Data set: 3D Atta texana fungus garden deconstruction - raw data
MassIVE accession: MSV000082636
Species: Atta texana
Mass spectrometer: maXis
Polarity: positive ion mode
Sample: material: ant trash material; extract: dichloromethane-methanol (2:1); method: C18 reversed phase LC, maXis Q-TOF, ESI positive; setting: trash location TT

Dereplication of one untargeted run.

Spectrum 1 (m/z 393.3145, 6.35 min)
[133.1003, 20] [C10H13+]
[142.0788, 21]
[157.1015, 100] [C12H13+]
[171.1185, 24]
[181.1015, 30] [C14H13+]
[183.1157, 65] [C14H15+]
[195.1152, 79]
[197.1348, 30]
[207.1182, 19]
[208.1216, 22]
[209.1326, 89] [C16H17+]
[210.1435, 22]
[211.1472, 47] [C16H19+]
[221.1316, 63] [C17H17+]
[223.1484, 77] [C17H19+]
[235.1469, 39] [C18H19+]
[249.1633, 24] [C19H21+]
[250.1708, 45] [C19H22+•]
[263.1776, 27]
[291.2065, 21]
[375.3020, 80]
[376.3052, 28]
ID: Ion formula C28H41O+; adduct and structure open. (p = 0.95)

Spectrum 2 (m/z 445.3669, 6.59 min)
[107.0859, 17] [C8H11+]
[109.1016, 19] [C8H13+]
[133.1008, 21] [C10H13+]
[135.1167, 21] [C10H15+]
[145.1018, 21] [C11H13+]
[147.1169, 27] [C11H15+]
[149.1328, 18] [C11H17+]
[157.1008, 22] [C12H13+]
[159.1165, 17] [C12H15+]
[161.0966, 21] [C11H13O+]
[173.0957, 34] [C12H13O+]
[175.1117, 49] [C12H15O+]
[191.1071, 72] [C12H15O2+]
[199.1483, 17] [C15H19+]
[251.1799, 22]
[269.1902, 51]
[287.2003, 97] [C19H27O2+]
[288.2045, 19]
[409.3459, 36] [C29H45O+ loss of 2 H2O]
[427.3563, 100] [C29H47O2+ loss of H2O]
[428.3611, 30]
[445.3660, 51] [C29H49O3+ precursor]
ID: Ion formula C29H49O3+; adduct and structure open. Likely class: Steroids and steroid derivatives. (p = 1.00)

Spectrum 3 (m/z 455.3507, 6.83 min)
[119.0874, 21]
[121.1019, 16] [C9H13+]
[133.1013, 14] [C10H13+]
[135.1184, 20]
[149.1318, 15] [C11H17+]
[159.1195, 11]
[171.1173, 14] [C13H15+]
[175.1471, 14] [C13H19+]
[181.1163, 11]
[187.1466, 18]
[189.1628, 28] [C14H21+]
[191.1435, 15] [C13H19O+]
[201.1633, 14] [C15H21+]
[203.1784, 30] [C15H23+]
[207.1768, 17]
[208.1328, 12]
[215.1434, 13] [C15H19O+]
[217.1590, 12] [C15H21O+]
[219.1747, 19] [C15H23O+]
[231.1730, 11] [C16H23O+]
[437.3378, 15]
[455.3522, 100] [C30H47O3+ precursor]
ID: Ion formula C30H47O3+; adduct and structure open. (p = 1.00)

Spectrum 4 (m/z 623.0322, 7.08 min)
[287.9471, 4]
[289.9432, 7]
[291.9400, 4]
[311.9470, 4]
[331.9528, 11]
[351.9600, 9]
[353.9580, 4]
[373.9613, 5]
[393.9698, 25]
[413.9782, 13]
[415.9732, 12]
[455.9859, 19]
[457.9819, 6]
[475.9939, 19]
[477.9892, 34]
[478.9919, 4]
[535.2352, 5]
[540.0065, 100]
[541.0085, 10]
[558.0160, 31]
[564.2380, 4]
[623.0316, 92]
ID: Not annotated.

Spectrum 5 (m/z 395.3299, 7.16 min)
[109.1015, 25] [C8H13+]
[143.0851, 26] [C11H11+]
[157.1020, 62] [C12H13+]
[159.1153, 44]
[169.1006, 30] [C13H13+]
[171.1169, 35] [C13H15+]
[183.1168, 38] [C14H15+]
[185.1325, 50] [C14H17+]
[195.1165, 28] [C15H15+]
[197.1321, 49] [C15H17+]
[199.1477, 68] [C15H19+]
[209.1316, 29] [C16H17+]
[211.1477, 100] [C16H19+]
[212.1524, 23]
[213.1640, 50] [C16H21+]
[223.1489, 36] [C17H19+]
[225.1628, 45] [C17H21+]
[237.1635, 29] [C18H21+]
[251.1792, 75] [C19H23+]
[253.1951, 61] [C19H25+]
[293.2251, 24] [C22H29+]
[377.3207, 27] [C28H41+ loss of H2O]
ID: Ion formula C28H43O+; adduct and structure open. Likely class: Steroids and steroid derivatives. (p = 1.00).
Structure candidates, most likely first: Cerevisterol, CC(C)C(C)C=CC(C)C1CCC2C3=CC(O)C4(O)CC(O)CCC4(C)C3CCC21C as [M+H-2H2O]+ (0.16); ergosta-5,7,22,24(28)-tetraen-3beta-ol, C=C(C=CC(C)C1CCC2C3=CC=C4CC(O)CCC4(C)C3CCC21C)C(C)C as [M+H]+ (0.14); 2beta,3beta,12alpha-trihydroxyergosta-7,22-diene, CC(C)C(C)C=CC(C)C1CCC2C3=CCC4CC(O)C(O)CC4(C)C3CC(O)C21C as [M+H-2H2O]+ (0.06); something else (0.64)

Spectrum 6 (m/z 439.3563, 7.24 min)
[105.0709, 30]
[107.0853, 63] [C8H11+]
[109.1000, 53]
[119.0860, 69] [C9H11+]
[121.1013, 59] [C9H13+]
[123.1171, 42] [C9H15+]
[133.0998, 58]
[135.1162, 69] [C10H15+]
[145.1042, 45]
[147.1171, 93] [C11H15+]
[149.1308, 59]
[161.1329, 47] [C12H17+]
[173.1304, 47]
[175.1480, 56] [C13H19+]
[189.1633, 100] [C14H21+]
[191.1802, 69] [C14H23+]
[201.1644, 43] [C15H21+]
[203.1771, 96]
[215.1799, 40] [C16H23+]
[229.1949, 37] [C17H25+]
[437.3114, 29]
[439.3507, 38]
ID: Ion formula C30H47O2+; adduct and structure open. (p = 1.00)

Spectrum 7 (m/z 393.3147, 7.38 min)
[157.1013, 19] [C12H13+]
[172.1135, 10]
[183.1159, 12] [C14H15+]
[194.1076, 6]
[195.1168, 14] [C15H15+]
[197.1321, 10] [C15H17+]
[207.1161, 6] [C16H15+]
[209.1325, 20] [C16H17+]
[211.1500, 10]
[221.1315, 8] [C17H17+]
[223.1479, 21] [C17H19+]
[225.1643, 12] [C17H21+]
[227.1441, 15]
[235.1480, 22] [C18H19+]
[236.1510, 7]
[241.1571, 6]
[249.1636, 57] [C19H21+]
[250.1700, 50]
[251.1779, 13] [C19H23+]
[375.3036, 100] [C28H39+ loss of H2O]
[376.3071, 25]
[377.3162, 6]
ID: Ion formula C28H41O+; adduct and structure open. (p = 0.95)

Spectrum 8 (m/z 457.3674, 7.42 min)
[95.0863, 10] [C7H11+]
[109.1008, 10] [C8H13+]
[121.1007, 12] [C9H13+]
[133.1007, 10] [C10H13+]
[135.1158, 10] [C10H15+]
[137.0960, 9] [C9H13O+]
[137.1311, 11]
[149.1313, 16]
[165.0908, 11] [C10H13O2+]
[173.1316, 13] [C13H17+]
[175.1482, 17] [C13H19+]
[189.1294, 15]
[189.1634, 19] [C14H21+]
[215.1425, 18] [C15H19O+]
[217.1607, 13]
[353.2867, 14]
[403.3351, 13] [C30H43+ loss of 3 H2O]
[421.3449, 100] [C30H45O+ loss of 2 H2O]
[422.3462, 22]
[439.3549, 34] [C30H47O2+ loss of H2O]
[440.3583, 10]
[455.3506, 19]
ID: Ion formula C30H49O3+; adduct and structure open. (p = 1.00)

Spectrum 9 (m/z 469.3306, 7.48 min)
[95.0859, 32] [C7H11+]
[109.1023, 23]
[111.1167, 25] [C8H15+]
[121.1013, 28] [C9H13+]
[123.1152, 26]
[133.1004, 18] [C10H13+]
[135.1163, 19] [C10H15+]
[137.1315, 18] [C10H17+]
[147.1196, 16]
[149.1349, 28]
[161.0962, 17] [C11H13O+]
[163.1481, 50] [C12H19+]
[175.1107, 16] [C12H15O+]
[175.1478, 18] [C13H19+]
[177.1633, 22] [C13H21+]
[183.1010, 24] [C10H15O3+]
[189.0930, 20]
[203.1068, 33] [C13H15O2+]
[203.1812, 27]
[219.2105, 100] [C16H27+]
[451.3173, 23]
[469.3332, 47] [C30H45O4+ precursor]
ID: Ion formula C30H45O4+; adduct and structure open. Likely class: Prenol lipids. (p = 1.00)

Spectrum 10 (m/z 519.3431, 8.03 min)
[95.0858, 4] [C7H11+]
[109.1003, 2]
[123.1187, 3]
[149.1326, 3]
[175.1109, 2]
[177.1639, 2]
[191.1884, 2]
[203.1507, 3]
[205.1573, 2]
[215.1804, 2]
[217.1547, 2]
[219.2096, 3]
[424.3655, 2]
[439.3498, 2]
[455.3522, 3]
[459.3224, 100] [C30H44NaO2+ loss of C2H4O2]
[460.3272, 29]
[461.3355, 8]
[477.3351, 5]
[479.3457, 3]
[500.3437, 2]
[519.3445, 99] [C32H48NaO4+ precursor]
ID: Ion formula C32H48NaO4+; adduct and structure open. Another ion of the same compound would help confirm this. (p = 0.95)

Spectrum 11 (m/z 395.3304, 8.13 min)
[109.1015, 24] [C8H13+]
[145.1014, 26] [C11H13+]
[157.1014, 68] [C12H13+]
[159.1172, 31] [C12H15+]
[169.1014, 28] [C13H13+]
[171.1167, 34] [C13H15+]
[183.1175, 50] [C14H15+]
[185.1330, 38] [C14H17+]
[195.1171, 55] [C15H15+]
[196.1227, 25]
[197.1326, 53] [C15H17+]
[199.1475, 42] [C15H19+]
[209.1322, 56] [C16H17+]
[211.1478, 100] [C16H19+]
[213.1633, 52] [C16H21+]
[223.1488, 52] [C17H19+]
[225.1641, 40] [C17H21+]
[237.1642, 29] [C18H21+]
[251.1796, 83] [C19H23+]
[253.1949, 46] [C19H25+]
[293.2269, 24] [C22H29+]
[377.3197, 59] [C28H41+ loss of H2O]
ID: Ion formula C28H43O+; adduct and structure open. Likely class: Steroids and steroid derivatives. (p = 1.00)

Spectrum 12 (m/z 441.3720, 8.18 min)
[95.0862, 4] [C7H11+]
[107.0862, 4] [C8H11+]
[109.1011, 6] [C8H13+]
[121.1015, 4] [C9H13+]
[123.1174, 4] [C9H15+]
[135.1163, 7] [C10H15+]
[147.1163, 4] [C11H15+]
[149.0960, 9] [C10H13O+]
[149.1328, 5] [C11H17+]
[161.1323, 5] [C12H17+]
[175.1487, 5] [C13H19+]
[177.1641, 6] [C13H21+]
[189.1631, 8] [C14H21+]
[191.1793, 8] [C14H23+]
[205.1946, 5]
[215.1796, 6] [C16H23+]
[233.1896, 9] [C16H25O+]
[235.1690, 5] [C15H23O2+]
[287.2371, 18] [C20H31O+]
[288.2390, 4]
[423.3613, 6] [C30H47O+ loss of H2O]
[441.3716, 100] [C30H49O2+ precursor]
ID: Tentative: 11-oxo-alpha-amyrin (C30H48O2, [M+H]+), CC1CCC2(C)CCC3(C)C(=CC(=O)C4C5(C)CCC(O)C(C)(C)C5CCC43C)C2C1C, or a close isomer. Belongs to Lipids and lipid-like molecules / Prenol lipids.

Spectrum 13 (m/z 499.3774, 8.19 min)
[109.1013, 20] [C8H13+]
[133.1019, 17] [C10H13+]
[135.1168, 21] [C10H15+]
[137.1338, 15]
[147.1179, 14]
[149.1327, 17] [C11H17+]
[159.1165, 22] [C12H15+]
[161.1323, 12] [C12H17+]
[175.1479, 78] [C13H19+]
[187.1466, 17]
[203.1424, 26] [C14H19O+]
[205.1960, 17] [C15H25+]
[215.1437, 16] [C15H19O+]
[223.0946, 19]
[231.1401, 17]
[233.1877, 17]
[299.2344, 15]
[403.3394, 13]
[421.3456, 100] [C30H45O+ loss of C2H6O3]
[422.3509, 25]
[439.3564, 28] [C30H47O2+ loss of C2H4O2]
[497.3589, 14]
ID: Ion formula C32H51O4+; adduct and structure open. (p = 1.00)

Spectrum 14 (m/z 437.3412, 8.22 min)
[121.1008, 5] [C9H13+]
[133.1012, 6] [C10H13+]
[149.0959, 4] [C10H13O+]
[159.1172, 11] [C12H15+]
[173.1323, 10] [C13H17+]
[175.1109, 5] [C12H15O+]
[185.1326, 11] [C14H17+]
[187.1474, 6] [C14H19+]
[191.1433, 14] [C13H19O+]
[201.1285, 5]
[213.1274, 18] [C15H17O+]
[215.1424, 5] [C15H19O+]
[233.1913, 5]
[259.2053, 7] [C18H27O+]
[263.1788, 5] [C20H23+]
[353.2829, 6] [C25H37O+ loss of C5H8O]
[379.3000, 4] [C27H39O+ loss of C3H6O]
[395.3321, 7] [C28H43O+ loss of C2H2O]
[401.3192, 5] [C30H41+ loss of 2 H2O]
[419.3304, 27] [C30H43O+ loss of H2O]
[420.3343, 9]
[437.3405, 100] [C30H45O2+ precursor]
ID: Ion formula C30H45O2+; adduct and structure open. Likely class: Prenol lipids. (p = 1.00)

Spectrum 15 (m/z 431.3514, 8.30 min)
[95.0854, 47] [C7H11+]
[107.0836, 35]
[109.1009, 40] [C8H13+]
[121.1002, 31] [C9H13+]
[123.1166, 29] [C9H15+]
[145.1015, 35] [C11H13+]
[147.1159, 42] [C11H15+]
[149.0606, 32]
[157.1022, 28]
[159.1170, 44] [C12H15+]
[161.0966, 55] [C11H13O+]
[161.1309, 29]
[173.0962, 84] [C12H13O+]
[173.1336, 27]
[175.1110, 100] [C12H15O+]
[185.1338, 29]
[187.1491, 27]
[191.1065, 95] [C12H15O2+]
[233.2274, 40]
[395.3311, 82] [C28H43O+ loss of 2 H2O]
[413.3398, 69] [C28H45O2+ loss of H2O]
[431.3525, 41] [C28H47O3+ precursor]
ID: Ion C28H47O3+, likely [M+H]+ of C28H46O3; structure open. Likely class: Steroids and steroid derivatives. (p = 0.83)

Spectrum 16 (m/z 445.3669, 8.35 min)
[109.1003, 54] [C8H13+]
[119.0852, 34] [C9H11+]
[121.1013, 33] [C9H13+]
[123.1164, 35] [C9H15+]
[133.1024, 59]
[135.1160, 48] [C10H15+]
[145.1005, 75] [C11H13+]
[147.1160, 60] [C11H15+]
[149.1323, 40] [C11H17+]
[159.1167, 78] [C12H15+]
[161.1330, 49] [C12H17+]
[165.0908, 47] [C10H13O2+]
[175.1116, 37] [C12H15O+]
[175.1482, 35] [C13H19+]
[177.0909, 49] [C11H13O2+]
[199.1485, 30] [C15H19+]
[201.1637, 38] [C15H21+]
[213.1606, 43]
[241.1967, 39]
[381.3515, 100] [C28H45+ loss of CH2O2 + H2O]
[387.3610, 32] [C27H47O+ loss of C2H2O2]
[411.3588, 31]
ID: Ion formula C29H49O3+; adduct and structure open. (p = 0.93)

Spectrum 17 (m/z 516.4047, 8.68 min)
[95.0871, 41]
[109.1017, 73] [C8H13+]
[121.1023, 37]
[123.1174, 33] [C9H15+]
[149.1313, 44]
[163.1476, 29] [C12H19+]
[171.1155, 31]
[173.1317, 34] [C13H17+]
[183.1189, 50]
[187.1478, 43] [C14H19+]
[199.1494, 31]
[201.1257, 64]
[201.1636, 29] [C15H21+]
[203.1421, 34] [C14H19O+]
[203.1829, 36]
[205.1941, 100] [C15H25+]
[215.1431, 85] [C15H19O+]
[217.1584, 57] [C15H21O+]
[217.1956, 32] [C16H25+]
[403.3343, 35] [C30H43+]
[421.3435, 40]
[439.3578, 46] [C30H47O2+ loss of C2H7NO2]
ID: Ion C32H54NO4+, likely [M+NH4]+ of C32H50O4; structure open. (p = 0.95)

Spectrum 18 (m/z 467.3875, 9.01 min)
[107.0860, 41] [C8H11+]
[109.1018, 76] [C8H13+]
[121.1012, 65] [C9H13+]
[133.1013, 44] [C10H13+]
[135.1173, 63] [C10H15+]
[147.1170, 58] [C11H15+]
[149.1328, 56] [C11H17+]
[161.1323, 68] [C12H17+]
[163.1475, 33] [C12H19+]
[175.1494, 66]
[177.1649, 39]
[187.1479, 45] [C14H19+]
[189.1638, 100] [C14H21+]
[191.1793, 49] [C14H23+]
[201.1640, 61] [C15H21+]
[203.1795, 75] [C15H23+]
[205.1938, 31] [C15H25+]
[215.1785, 44] [C16H23+]
[217.1955, 38] [C16H25+]
[269.2286, 41]
[311.2718, 54] [C23H35+]
[407.3676, 41] [C30H47+ loss of C2H4O2]
ID: Ion formula C32H51O2+; adduct and structure open. Likely class: Prenol lipids. (p = 1.00)

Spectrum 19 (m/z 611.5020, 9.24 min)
[121.1031, 10]
[133.1005, 11] [C10H13+]
[135.1160, 17] [C10H15+]
[147.1177, 10]
[163.1484, 11] [C12H19+]
[175.1483, 22] [C13H19+]
[177.1633, 22] [C13H21+]
[187.1495, 10]
[189.1632, 22] [C14H21+]
[191.1789, 19] [C14H23+]
[203.1788, 38] [C15H23+]
[213.1627, 11] [C16H21+]
[219.1741, 11] [C15H23O+]
[221.1902, 22] [C15H25O+]
[231.1750, 15] [C16H23O+]
[249.1842, 16] [C16H25O2+]
[285.2233, 15]
[303.2331, 18] [C20H31O2+]
[421.3486, 13]
[439.3580, 9] [C30H47O2+]
[593.4947, 21] [C40H65O3+ loss of H2O]
[611.5024, 100] [C40H67O4+ precursor]
ID: Ion formula C40H67O4+; adduct and structure open. (p = 0.96)

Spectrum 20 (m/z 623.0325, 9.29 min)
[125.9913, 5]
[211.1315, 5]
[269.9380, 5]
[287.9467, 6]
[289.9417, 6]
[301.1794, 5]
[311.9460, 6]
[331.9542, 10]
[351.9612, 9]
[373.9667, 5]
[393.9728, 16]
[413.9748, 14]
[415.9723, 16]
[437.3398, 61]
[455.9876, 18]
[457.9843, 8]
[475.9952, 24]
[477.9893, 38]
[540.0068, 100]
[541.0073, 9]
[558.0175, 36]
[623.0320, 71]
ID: Not annotated.

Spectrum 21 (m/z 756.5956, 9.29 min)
[96.0812, 4] [C6H10N+]
[132.1042, 4]
[165.0916, 4] [C10H13O2+]
[184.0734, 4]
[239.0936, 12] [C15H13NO2+•]
[247.2423, 4] [C18H31+]
[257.0998, 6]
[259.2416, 16] [C19H31+]
[276.2691, 100] [C19H34N+]
[277.2726, 19]
[294.1327, 7] [C15H20NO5+]
[294.2770, 10]
[295.1351, 4]
[300.2906, 16] [C18H38NO2+]
[366.3407, 5]
[378.3326, 4]
[396.3457, 10] [C24H46NO3+]
[397.3524, 5]
[558.5237, 19] [C37H68NO2+]
[559.5234, 5] [C41H67+]
[560.5381, 6] [C37H70NO2+]
[576.5473, 8]
ID: Ion C43H82NO9+, likely [M+H]+ of C43H81NO9; structure open. Likely class: Sphingolipids. (p = 0.96)

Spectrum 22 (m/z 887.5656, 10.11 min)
[533.2540, 47] [C33H33N4O3+]
[534.2549, 18]
[535.2644, 4]
[561.2527, 3]
[592.2684, 34] [C37H38NO6+]
[593.2752, 100] [C35H37N4O5+]
[594.2783, 32]
[595.2834, 6]
[596.2831, 2]
[837.5353, 1]
[869.5582, 13] [C55H73N4O5+ loss of H2O]
[870.5540, 7]
[871.5590, 2]
[885.5477, 8]
[887.5667, 68] [C55H75N4O6+ precursor]
ID: Ion C55H75N4O6+, likely [M+H]+ of C55H74N4O6; structure open. Likely class: Tetrapyrroles and derivatives. (p = 0.98)

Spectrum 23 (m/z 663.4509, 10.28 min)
[137.1337, 1]
[147.1191, 1]
[327.0853, 1]
[363.1743, 2]
[383.1418, 10] [C22H24O4P+]
[384.1468, 2]
[385.1430, 1]
[423.3615, 3]
[424.3655, 1]
[439.2034, 42] [C26H32O4P+]
[440.2076, 9]
[441.2043, 1]
[495.2652, 100] [C30H40O4P+]
[496.2688, 33]
[497.2700, 6]
[551.3279, 46] [C34H48O4P+]
[552.3280, 17]
[553.3354, 4]
[607.3882, 21] [C38H56O4P+ loss of C4H8]
[608.3925, 7]
[609.4004, 1]
[663.4507, 4] [C42H64O4P+ precursor]
ID: Level 2: Tris(2,4-di-tert-butylphenyl)phosphate | C42H63O4P | [M+H]+ | C(C)(C)(C)c1cc(C(C)(C)C)ccc1OP(=O)(Oc1ccc(C(C)(C)C)cc1C(C)(C)C)Oc1ccc(C(C)(C)C)cc1C(C)(C)C. Belongs to Organic acids and derivatives / Organic phosphoric acids and derivatives.

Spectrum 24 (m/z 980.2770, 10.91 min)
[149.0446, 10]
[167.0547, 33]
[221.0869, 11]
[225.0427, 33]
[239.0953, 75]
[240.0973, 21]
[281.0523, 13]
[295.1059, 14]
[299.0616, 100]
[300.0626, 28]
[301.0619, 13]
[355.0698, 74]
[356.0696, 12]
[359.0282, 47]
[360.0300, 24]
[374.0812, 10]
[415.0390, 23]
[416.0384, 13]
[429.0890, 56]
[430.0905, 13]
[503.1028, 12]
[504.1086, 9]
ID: No annotation.

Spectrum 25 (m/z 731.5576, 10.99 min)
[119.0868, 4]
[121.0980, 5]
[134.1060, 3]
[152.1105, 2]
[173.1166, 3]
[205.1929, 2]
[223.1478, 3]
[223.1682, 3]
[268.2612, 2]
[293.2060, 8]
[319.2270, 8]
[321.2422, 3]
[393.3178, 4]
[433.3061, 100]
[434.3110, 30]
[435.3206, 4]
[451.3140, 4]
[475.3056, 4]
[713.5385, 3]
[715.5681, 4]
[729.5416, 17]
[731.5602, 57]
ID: No confident match or formula.

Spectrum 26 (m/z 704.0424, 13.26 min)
[303.0162, 7]
[394.6948, 7]
[410.9030, 7]
[602.0152, 9]
[644.0165, 100] [C17H19ClF2N2O20+•]
[645.0143, 31] [C16H18ClF2N3O20+•]
[685.9753, 7]
ID: Best formula C19H21ClF3N3O20 as [M+H]+; not identified further.
